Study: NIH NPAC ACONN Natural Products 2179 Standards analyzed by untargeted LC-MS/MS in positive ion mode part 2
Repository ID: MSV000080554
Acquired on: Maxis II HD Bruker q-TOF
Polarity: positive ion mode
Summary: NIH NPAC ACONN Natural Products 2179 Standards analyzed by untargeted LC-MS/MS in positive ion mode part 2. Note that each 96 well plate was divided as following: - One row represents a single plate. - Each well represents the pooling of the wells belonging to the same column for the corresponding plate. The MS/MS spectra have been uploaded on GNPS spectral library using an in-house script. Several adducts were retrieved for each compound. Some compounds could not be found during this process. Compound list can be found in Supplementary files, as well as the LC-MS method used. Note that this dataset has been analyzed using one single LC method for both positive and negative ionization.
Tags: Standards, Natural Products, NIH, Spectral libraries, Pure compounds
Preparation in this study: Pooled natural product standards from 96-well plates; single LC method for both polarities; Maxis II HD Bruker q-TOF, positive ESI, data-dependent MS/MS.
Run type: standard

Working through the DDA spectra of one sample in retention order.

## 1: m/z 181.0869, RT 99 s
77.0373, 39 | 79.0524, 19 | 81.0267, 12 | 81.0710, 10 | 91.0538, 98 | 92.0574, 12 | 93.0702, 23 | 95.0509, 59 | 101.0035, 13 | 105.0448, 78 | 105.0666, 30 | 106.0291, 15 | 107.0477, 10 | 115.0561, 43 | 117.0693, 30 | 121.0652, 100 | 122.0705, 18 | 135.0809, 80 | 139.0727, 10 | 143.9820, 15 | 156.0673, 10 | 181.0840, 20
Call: Composition C10H13O3+; not identified further.

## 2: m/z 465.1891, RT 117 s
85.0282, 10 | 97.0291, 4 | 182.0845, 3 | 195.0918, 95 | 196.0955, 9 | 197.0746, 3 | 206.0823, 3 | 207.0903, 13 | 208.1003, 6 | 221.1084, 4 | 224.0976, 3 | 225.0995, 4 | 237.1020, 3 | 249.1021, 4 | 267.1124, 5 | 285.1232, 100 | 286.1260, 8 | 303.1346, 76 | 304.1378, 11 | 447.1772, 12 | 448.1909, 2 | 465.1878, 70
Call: Likely formula C22H28N2O9 ([M+H]+, ion C22H29N2O9+).

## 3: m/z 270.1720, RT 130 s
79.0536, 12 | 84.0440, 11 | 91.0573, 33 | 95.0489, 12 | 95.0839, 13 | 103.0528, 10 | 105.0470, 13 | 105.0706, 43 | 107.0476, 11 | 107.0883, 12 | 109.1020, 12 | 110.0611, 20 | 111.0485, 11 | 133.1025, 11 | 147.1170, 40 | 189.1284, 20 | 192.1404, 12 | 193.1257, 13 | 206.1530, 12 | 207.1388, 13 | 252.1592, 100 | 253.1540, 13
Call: Composition C14H24NO4+; not identified further.
Candidates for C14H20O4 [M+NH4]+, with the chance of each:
- CC1CCCCC2C(=O)C=CC(O)C2CC(=O)O1: 30%
- not listed: 70%

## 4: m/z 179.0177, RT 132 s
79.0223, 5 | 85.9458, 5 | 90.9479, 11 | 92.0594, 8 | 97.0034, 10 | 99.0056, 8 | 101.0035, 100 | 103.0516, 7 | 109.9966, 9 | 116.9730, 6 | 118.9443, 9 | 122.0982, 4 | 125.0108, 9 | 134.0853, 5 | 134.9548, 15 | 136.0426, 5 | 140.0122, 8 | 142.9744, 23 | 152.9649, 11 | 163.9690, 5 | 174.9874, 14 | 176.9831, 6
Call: Composition C4H12NaO2S2+; not identified further. Another ion of the same compound would help confirm this.

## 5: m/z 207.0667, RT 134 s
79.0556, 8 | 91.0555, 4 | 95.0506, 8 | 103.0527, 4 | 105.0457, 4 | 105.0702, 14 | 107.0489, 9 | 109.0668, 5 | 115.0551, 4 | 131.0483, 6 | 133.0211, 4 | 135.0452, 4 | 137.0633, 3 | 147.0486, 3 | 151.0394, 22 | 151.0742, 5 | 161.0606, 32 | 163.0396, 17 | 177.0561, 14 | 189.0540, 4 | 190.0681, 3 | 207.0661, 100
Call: Likely formula C11H10O4 ([M+H]+, ion C11H11O4+).

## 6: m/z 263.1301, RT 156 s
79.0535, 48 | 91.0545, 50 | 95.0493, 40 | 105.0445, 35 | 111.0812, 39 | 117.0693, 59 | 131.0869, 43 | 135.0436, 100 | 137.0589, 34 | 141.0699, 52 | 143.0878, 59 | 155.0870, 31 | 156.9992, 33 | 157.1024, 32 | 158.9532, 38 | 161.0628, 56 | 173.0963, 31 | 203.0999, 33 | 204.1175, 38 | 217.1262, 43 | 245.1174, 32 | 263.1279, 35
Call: Composition C15H19O4+; not identified further.

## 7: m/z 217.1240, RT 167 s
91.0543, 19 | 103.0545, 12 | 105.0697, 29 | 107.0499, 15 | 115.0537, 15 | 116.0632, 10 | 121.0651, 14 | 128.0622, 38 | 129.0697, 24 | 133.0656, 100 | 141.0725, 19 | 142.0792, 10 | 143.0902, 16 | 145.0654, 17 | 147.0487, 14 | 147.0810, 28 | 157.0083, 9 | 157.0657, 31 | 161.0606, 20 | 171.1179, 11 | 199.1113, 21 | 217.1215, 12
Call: Composition C14H17O2+; not identified further.

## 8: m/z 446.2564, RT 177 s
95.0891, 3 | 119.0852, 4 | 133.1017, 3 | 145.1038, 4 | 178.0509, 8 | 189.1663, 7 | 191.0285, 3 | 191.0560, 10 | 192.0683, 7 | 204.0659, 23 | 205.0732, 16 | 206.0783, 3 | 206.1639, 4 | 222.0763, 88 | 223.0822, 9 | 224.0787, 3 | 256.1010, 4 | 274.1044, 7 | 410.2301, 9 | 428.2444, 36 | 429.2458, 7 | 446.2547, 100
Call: Likely formula C25H35NO6 ([M+H]+, ion C25H36NO6+).

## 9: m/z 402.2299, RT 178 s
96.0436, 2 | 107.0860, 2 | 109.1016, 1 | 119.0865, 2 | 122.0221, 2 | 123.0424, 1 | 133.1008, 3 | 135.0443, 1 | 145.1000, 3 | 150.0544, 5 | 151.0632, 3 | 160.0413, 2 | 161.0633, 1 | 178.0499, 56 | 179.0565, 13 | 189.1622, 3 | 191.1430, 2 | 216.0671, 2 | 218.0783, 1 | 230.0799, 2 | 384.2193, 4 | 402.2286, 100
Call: Likely formula C23H31NO5 ([M+H]+, ion C23H32NO5+).
Candidates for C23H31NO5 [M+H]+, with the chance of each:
- Chartarlactam J, CC1CCC2C(C)(C)C(O)C(O)CC2(C)C12Cc1c(O)cc3c(c1O2)CN=C3O: 8%
- CC1CCC2C(C)(C)C(O)C(O)CC23Oc2c(c(O)cc4c2CNC4=O)CC13C: 3%
- not listed: 89%

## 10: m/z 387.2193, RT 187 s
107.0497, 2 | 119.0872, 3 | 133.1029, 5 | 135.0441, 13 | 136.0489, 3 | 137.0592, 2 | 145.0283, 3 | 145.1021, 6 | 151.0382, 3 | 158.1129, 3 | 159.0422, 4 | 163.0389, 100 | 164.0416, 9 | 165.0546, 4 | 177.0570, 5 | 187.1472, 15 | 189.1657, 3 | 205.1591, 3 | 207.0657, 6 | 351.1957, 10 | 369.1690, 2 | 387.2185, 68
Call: Composition C23H31O5+; not identified further.

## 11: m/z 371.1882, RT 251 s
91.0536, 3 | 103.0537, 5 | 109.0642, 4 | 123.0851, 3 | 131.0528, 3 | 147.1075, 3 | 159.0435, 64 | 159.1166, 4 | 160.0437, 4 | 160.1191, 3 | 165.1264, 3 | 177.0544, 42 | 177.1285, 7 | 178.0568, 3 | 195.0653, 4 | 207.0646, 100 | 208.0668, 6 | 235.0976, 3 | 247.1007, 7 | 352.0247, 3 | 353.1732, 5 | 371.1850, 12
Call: Composition C22H27O5+; not identified further.
Candidates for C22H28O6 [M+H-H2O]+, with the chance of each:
- COc1c(C)c2c(c(O)c1CC=C(C)CCC=C(C)CCC(=O)O)C(=O)OC2: 47%
- not listed: 53%

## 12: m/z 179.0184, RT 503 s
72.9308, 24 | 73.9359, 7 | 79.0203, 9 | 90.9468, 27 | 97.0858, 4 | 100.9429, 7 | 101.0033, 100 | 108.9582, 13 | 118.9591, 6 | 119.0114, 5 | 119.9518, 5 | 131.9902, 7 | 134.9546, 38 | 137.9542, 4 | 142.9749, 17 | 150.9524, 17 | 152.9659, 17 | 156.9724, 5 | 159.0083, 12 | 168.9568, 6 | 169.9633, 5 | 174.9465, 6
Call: Composition C4H12NaO2S2+; not identified further. Another ion of the same compound would help confirm this.
